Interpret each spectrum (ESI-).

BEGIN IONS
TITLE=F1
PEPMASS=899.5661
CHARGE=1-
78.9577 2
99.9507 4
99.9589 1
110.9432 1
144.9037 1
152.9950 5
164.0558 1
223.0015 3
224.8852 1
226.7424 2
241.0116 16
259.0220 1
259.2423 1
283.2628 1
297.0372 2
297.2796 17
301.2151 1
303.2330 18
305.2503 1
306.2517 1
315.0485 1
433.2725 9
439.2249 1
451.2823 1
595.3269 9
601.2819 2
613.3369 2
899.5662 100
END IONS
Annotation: Head-group and chain ions give phosphatidylinositol: PI 19:0_20:4, C48H85O13P, [M-H]-. Eluted at 9.3 min. Collision energy 25.
Peak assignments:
899.5662 = C48H84O13P- precursor
613.3369 = C28H54O12P-
439.2249 = C23H36O6P-
433.2725 = C22H42O6P-
315.0485 = C9H16O10P-
303.2330 = C20H31O2-
297.2796 = C19H37O2-
297.0372 = C9H14O9P-
259.2423 = C19H31-
259.0220 = C6H12O9P-
241.0116 = C6H10O8P-
223.0015 = C6H8O7P-
152.9950 = C3H6O5P-

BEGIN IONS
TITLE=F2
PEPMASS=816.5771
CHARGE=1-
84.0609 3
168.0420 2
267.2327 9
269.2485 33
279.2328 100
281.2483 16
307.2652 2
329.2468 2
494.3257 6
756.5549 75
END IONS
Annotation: Level 3: PC 17:0_18:2 | C43H82NO8P | [M+HCOO]-. Eluted at 9.3 min. Collision energy 25.
Peak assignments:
756.5549 = C42H79NO8P- (C2H4O2 lost)
494.3257 = C24H49NO7P-
281.2483 = C18H33O2-
279.2328 = C18H31O2-
269.2485 = C17H33O2-
267.2327 = C17H31O2-

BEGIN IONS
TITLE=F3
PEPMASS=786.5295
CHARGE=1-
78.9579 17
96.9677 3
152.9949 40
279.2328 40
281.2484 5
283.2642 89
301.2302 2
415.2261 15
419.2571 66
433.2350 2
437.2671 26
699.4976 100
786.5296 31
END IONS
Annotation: PS 18:0_18:2, C42H78NO10P, [M-H]-; phosphatidylserine by its class-specific fragments. Eluted at 9.3 min. Collision energy 25.
Peak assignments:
786.5296 = C42H77NO10P- precursor
699.4976 = C39H72O8P- (C3H5NO2 lost)
437.2671 = C21H42O7P-
419.2571 = C21H40O6P-
415.2261 = C21H36O6P-
283.2642 = C18H35O2-
281.2484 = C18H33O2-
279.2328 = C18H31O2-
152.9949 = C3H6O5P-

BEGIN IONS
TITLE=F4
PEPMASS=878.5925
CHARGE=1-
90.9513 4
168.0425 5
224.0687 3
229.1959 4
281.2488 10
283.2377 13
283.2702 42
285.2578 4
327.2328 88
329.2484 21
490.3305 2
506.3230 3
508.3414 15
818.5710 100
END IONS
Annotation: Level 3: PC 18:1_22:5 | C48H84NO8P | [M+HCOO]-. Double-bond positions are not determined. Eluted at 9.3 min. Collision energy 25.
Peak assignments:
818.5710 = C47H81NO8P- (C2H4O2 lost)
329.2484 = C22H33O2-
327.2328 = C22H31O2-
285.2578 = C21H33-
281.2488 = C18H33O2-
229.1959 = C17H25-
168.0425 = C4H11NO4P-

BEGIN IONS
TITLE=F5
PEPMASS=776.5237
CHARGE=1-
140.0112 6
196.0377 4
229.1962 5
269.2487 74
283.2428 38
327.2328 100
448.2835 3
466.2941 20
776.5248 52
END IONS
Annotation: [M-H]- of PE 17:0_22:6, C44H76NO8P (rule-based lipid annotation). Chain lengths come from the fragments; sn-positions and double-bond positions are open. Eluted at 9.3 min. Collision energy 25.
Peak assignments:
776.5248 = C44H75NO8P- precursor
466.2941 = C22H45NO7P-
327.2328 = C22H31O2-
283.2428 = C21H31-
269.2487 = C17H33O2-
229.1962 = C17H25-
196.0377 = C5H11NO5P-
140.0112 = C2H7NO4P-

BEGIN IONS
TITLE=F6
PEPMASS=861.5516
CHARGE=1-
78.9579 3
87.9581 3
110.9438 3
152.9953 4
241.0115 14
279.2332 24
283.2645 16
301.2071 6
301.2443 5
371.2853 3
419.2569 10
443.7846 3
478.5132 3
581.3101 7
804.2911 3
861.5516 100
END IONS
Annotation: Head-group and chain ions give phosphatidylinositol: PI 18:0_18:2, C45H83O13P, [M-H]-. Double-bond positions are not determined. Eluted at 9.3 min. Collision energy 25.
Peak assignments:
861.5516 = C45H82O13P- precursor
581.3101 = C27H50O11P-
419.2569 = C21H40O6P-
283.2645 = C18H35O2-
279.2332 = C18H31O2-
241.0115 = C6H10O8P-
152.9953 = C3H6O5P-

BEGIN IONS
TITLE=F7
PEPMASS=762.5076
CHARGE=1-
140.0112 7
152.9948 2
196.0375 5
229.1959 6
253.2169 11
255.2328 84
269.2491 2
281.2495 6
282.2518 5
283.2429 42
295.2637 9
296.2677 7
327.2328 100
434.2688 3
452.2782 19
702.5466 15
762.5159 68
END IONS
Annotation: PE 16:0_22:6, C43H74NO8P, [M-H]-; phosphatidylethanolamine by its class-specific fragments. Double-bond positions are not determined. Eluted at 9.3 min. Collision energy 25.
Peak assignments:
762.5159 = C43H73NO8P- precursor
452.2782 = C21H43NO7P-
327.2328 = C22H31O2-
295.2637 = C19H35O2-
283.2429 = C21H31-
255.2328 = C16H31O2-
253.2169 = C16H29O2-
229.1959 = C17H25-
196.0375 = C5H11NO5P-
140.0112 = C2H7NO4P-

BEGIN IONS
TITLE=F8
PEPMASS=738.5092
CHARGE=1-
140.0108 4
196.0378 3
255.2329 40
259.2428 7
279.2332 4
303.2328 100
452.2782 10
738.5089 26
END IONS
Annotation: Lipid: PE 16:0_20:4 (C41H74NO8P, [M-H]-). Eluted at 9.3 min. Collision energy 25.
Peak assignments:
738.5089 = C41H73NO8P- precursor
452.2782 = C21H43NO7P-
303.2328 = C20H31O2-
259.2428 = C19H31-
255.2329 = C16H31O2-

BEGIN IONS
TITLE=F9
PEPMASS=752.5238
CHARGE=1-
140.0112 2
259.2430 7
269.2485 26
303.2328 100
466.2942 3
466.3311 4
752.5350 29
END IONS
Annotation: phosphatidylethanolamine; PE 17:0_20:4; C42H76NO8P; [M-H]-. Double-bond positions are not determined. Eluted at 9.3 min. Collision energy 25.
Peak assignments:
466.3311 = C23H49NO6P-
303.2328 = C20H31O2-
269.2485 = C17H33O2-
259.2430 = C19H31-

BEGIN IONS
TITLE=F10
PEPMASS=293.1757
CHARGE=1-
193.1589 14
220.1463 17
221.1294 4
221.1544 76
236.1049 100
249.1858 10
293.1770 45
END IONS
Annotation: Likely formula C17H26O4 ([M-H]-, ion C17H25O4-). Estimated probability 0.98. Eluted at 9.3 min. Collision energy 25.
Peak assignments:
293.1770 = C17H25O4- precursor
249.1858 = C16H25O2- (CO2 lost)
236.1049 = C13H16O4-•
221.1544 = C14H21O2- (C3H4O2 lost)
220.1463 = C14H20O2-•
193.1589 = C13H21O- (C4H4O3 lost)
Structure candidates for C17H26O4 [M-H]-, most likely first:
CC(C)(C)C1=CC(O)(CCC(=O)O)C=C(C(C)(C)C)C1=O, p=36%
CCOC(=O)C1=CC(O)(C(C)(C)C)C(=O)C(C(C)(C)C)=C1, p=4%
(3,5-ditert-butyl-4-hydroxyphenyl) 3-hydroxypropanoate, CC(C)(C)c1cc(OC(=O)CCO)cc(C(C)(C)C)c1O, p=4%
not listed, p=56%

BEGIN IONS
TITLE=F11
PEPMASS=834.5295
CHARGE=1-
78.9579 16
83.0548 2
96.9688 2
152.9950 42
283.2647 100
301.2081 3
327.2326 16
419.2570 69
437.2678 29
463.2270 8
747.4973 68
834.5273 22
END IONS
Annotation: Fragments are those of a phosphatidylserine. Mass fits PS 18:0_22:6, C46H78NO10P, as [M-H]-. Eluted at 9.3 min. Collision energy 25.
Peak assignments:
834.5273 = C46H77NO10P- precursor
747.4973 = C43H72O8P- (C3H5NO2 lost)
437.2678 = C21H42O7P-
419.2570 = C21H40O6P-
327.2326 = C22H31O2-
283.2647 = C18H35O2-
152.9950 = C3H6O5P-

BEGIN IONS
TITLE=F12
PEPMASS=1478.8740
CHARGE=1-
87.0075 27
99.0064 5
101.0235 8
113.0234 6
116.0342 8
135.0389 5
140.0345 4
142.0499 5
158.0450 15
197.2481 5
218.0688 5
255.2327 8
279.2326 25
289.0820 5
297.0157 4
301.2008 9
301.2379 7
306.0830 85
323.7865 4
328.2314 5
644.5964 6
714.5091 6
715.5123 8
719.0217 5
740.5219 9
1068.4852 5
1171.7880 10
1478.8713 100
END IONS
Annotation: No confident match or formula. Eluted at 9.3 min. Collision energy 25.

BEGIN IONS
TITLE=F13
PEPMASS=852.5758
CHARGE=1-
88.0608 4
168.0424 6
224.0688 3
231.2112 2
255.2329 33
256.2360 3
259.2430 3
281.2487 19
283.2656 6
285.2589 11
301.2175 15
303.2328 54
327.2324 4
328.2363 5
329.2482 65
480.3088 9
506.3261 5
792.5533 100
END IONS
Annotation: [M+HCOO]- of PC 38:5, C46H82NO8P (rule-based lipid annotation). Only the total of carbons and double bonds is known. Eluted at 9.3 min. Collision energy 25.
Peak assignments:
792.5533 = C45H79NO8P- (C2H4O2 lost)
506.3261 = C25H49NO7P-
480.3088 = C23H47NO7P-
329.2482 = C22H33O2-
327.2324 = C22H31O2-
303.2328 = C20H31O2-
301.2175 = C20H29O2-
285.2589 = C21H33-
281.2487 = C18H33O2-
255.2329 = C16H31O2-
168.0424 = C4H11NO4P-

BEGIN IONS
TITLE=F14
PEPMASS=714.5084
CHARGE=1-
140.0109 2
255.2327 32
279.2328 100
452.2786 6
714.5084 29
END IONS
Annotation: Lipid: PE 16:0_18:2 (C39H74NO8P, [M-H]-). Eluted at 9.3 min. Collision energy 25.
Peak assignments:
714.5084 = C39H73NO8P- precursor
452.2786 = C21H43NO7P-
279.2328 = C18H31O2-
255.2327 = C16H31O2-

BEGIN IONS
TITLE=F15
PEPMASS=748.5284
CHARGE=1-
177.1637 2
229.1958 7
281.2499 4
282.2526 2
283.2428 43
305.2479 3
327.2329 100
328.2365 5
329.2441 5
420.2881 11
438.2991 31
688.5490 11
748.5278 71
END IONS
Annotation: Likely formula C43H76NO7P ([M-H]-, ion C43H75NO7P-). Class: Glycerophospholipids. Estimated probability 0.96. Eluted at 9.3 min. Collision energy 25.
Peak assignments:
748.5278 = C43H75NO7P- precursor
438.2991 = C21H45NO6P-
420.2881 = C21H43NO5P-
327.2329 = C22H31O2-
283.2428 = C21H31-
229.1958 = C17H25-

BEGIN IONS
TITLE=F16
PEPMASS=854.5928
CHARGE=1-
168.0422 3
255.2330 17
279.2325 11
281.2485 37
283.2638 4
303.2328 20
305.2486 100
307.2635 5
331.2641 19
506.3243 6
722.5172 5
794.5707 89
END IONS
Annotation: Fragments are those of a phosphatidylcholine. Mass fits PC 38:4, C46H84NO8P, as [M+HCOO]-. Only the total of carbons and double bonds is known. Eluted at 9.4 min. Collision energy 25.
Peak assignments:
794.5707 = C45H81NO8P- (C2H4O2 lost)
506.3243 = C25H49NO7P-
331.2641 = C22H35O2-
307.2635 = C20H35O2-
305.2486 = C20H33O2-
303.2328 = C20H31O2-
281.2485 = C18H33O2-
279.2325 = C18H31O2-
255.2330 = C16H31O2-

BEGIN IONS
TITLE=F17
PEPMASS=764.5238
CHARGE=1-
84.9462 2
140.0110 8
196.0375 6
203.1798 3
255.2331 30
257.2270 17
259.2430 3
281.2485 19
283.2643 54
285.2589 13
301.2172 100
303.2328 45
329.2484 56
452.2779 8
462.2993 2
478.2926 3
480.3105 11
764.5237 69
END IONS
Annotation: phosphatidylethanolamine; PE 38:5; C43H76NO8P; [M-H]-. Sum composition; the individual chains are not resolved. Eluted at 9.4 min. Collision energy 25.
Peak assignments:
764.5237 = C43H75NO8P- precursor
480.3105 = C23H47NO7P-
452.2779 = C21H43NO7P-
329.2484 = C22H33O2-
303.2328 = C20H31O2-
301.2172 = C20H29O2-
285.2589 = C21H33-
283.2643 = C18H35O2-
281.2485 = C18H33O2-
257.2270 = C19H29-
255.2331 = C16H31O2-
196.0375 = C5H11NO5P-
140.0110 = C2H7NO4P-

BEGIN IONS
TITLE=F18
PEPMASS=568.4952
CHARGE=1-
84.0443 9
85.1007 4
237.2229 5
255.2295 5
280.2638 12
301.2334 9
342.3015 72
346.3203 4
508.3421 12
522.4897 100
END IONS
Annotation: Composition C34H66NO5-; not identified further. Class: Sphingolipids. Estimated probability 1.00. Eluted at 9.4 min. Collision energy 25.
Peak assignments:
522.4897 = C33H64NO3- (CH2O2 lost)
342.3015 = C20H40NO3-
280.2638 = C18H34NO-
237.2229 = C16H29O-

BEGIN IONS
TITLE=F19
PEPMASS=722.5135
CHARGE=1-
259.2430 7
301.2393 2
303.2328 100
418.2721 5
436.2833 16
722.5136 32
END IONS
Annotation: Likely formula C41H74NO7P ([M-H]-, ion C41H73NO7P-). Class: Glycerophospholipids. Estimated probability 0.99. Eluted at 9.4 min. Collision energy 25.
Peak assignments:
722.5136 = C41H73NO7P- precursor
436.2833 = C21H43NO6P-
418.2721 = C21H41NO5P-
303.2328 = C20H31O2-
259.2430 = C19H31-

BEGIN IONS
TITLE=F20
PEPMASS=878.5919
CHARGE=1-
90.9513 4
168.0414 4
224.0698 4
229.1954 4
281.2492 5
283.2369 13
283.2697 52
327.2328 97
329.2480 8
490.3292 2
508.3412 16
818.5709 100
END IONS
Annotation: Likely formula C48H84NO8P ([M+HCOO]-, ion C49H85NO10P-). Class: Glycerophospholipids. Estimated probability 0.97. Eluted at 9.4 min. Collision energy 25.
Peak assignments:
818.5709 = C47H81NO8P- (C2H4O2 lost)
508.3412 = C25H51NO7P-
329.2480 = C22H33O2-
327.2328 = C22H31O2-
281.2492 = C18H33O2-
229.1954 = C17H25-
224.0698 = C7H15NO5P-

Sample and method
Sample origin: Mus musculus
Instrument: Thermo Q Exactive Plus Orbitrap
Study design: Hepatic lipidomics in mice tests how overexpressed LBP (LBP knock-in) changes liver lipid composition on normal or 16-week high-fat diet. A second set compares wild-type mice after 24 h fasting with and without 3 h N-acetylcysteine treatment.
Sample metadata: treatment: 24 h fasting then N-acetylcysteine; genotype: wild type; time: 3 h NAC; method: negative mode, reversed phase C18; material: liver
Title: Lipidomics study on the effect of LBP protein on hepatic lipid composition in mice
